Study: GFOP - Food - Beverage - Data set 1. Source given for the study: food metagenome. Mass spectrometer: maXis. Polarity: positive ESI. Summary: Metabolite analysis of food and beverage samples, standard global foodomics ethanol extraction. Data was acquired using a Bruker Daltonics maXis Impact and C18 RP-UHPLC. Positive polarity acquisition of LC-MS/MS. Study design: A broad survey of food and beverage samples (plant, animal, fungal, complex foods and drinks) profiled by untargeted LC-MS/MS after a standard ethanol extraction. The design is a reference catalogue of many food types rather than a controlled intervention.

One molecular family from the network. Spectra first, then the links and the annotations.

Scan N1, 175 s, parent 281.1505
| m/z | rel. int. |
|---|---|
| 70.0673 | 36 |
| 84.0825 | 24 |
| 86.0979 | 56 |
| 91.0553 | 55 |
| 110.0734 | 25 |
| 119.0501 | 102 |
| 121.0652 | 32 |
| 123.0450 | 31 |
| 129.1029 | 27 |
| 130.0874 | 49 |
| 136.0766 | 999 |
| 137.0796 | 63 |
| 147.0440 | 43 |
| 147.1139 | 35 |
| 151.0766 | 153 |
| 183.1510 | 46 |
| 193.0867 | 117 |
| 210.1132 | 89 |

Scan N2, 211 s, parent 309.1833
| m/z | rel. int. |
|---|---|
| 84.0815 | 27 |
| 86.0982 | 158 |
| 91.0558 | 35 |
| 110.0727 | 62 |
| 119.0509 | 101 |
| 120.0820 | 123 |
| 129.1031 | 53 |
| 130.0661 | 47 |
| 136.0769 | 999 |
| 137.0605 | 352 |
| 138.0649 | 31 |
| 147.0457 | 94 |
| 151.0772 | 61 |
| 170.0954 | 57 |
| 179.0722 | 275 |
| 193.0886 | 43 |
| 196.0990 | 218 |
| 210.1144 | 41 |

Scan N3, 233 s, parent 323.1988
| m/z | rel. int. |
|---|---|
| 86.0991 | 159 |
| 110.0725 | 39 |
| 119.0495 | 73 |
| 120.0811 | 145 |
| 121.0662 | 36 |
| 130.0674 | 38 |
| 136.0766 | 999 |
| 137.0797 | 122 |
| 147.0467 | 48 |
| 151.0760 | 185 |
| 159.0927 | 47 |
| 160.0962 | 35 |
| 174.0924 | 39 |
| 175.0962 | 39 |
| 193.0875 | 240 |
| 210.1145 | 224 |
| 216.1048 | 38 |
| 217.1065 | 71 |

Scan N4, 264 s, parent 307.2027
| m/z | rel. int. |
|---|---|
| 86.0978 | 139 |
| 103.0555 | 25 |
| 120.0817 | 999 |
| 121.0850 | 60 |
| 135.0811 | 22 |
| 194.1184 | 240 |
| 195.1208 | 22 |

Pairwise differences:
N3 = N1 +C3H6 (42.0483)
N3 = N2 +CH2 (14.0154)
N3 = N4 +O (15.9961)

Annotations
N1: [M+H]+ of C14H20N2O4. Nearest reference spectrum Tyrosyl-Valine, CC(C)C(NC(=O)C(N)Cc1ccc(O)cc1)C(=O)O; the fit is partial, so an isomer is as likely. Compound class: Organic acids and derivatives > Carboxylic acids and derivatives.
N3: Likely formula C17H26N2O4 ([M+H]+, ion C17H27N2O4+). Class: Carboxylic acids and derivatives.
N2: Likely formula C16H24N2O4 ([M+H]+, ion C16H25N2O4+). Class: Carboxylic acids and derivatives.
N4: Likely formula C17H26N2O3 ([M+H]+, ion C17H27N2O3+). Class: Carboxylic acids and derivatives. (p = 0.99)
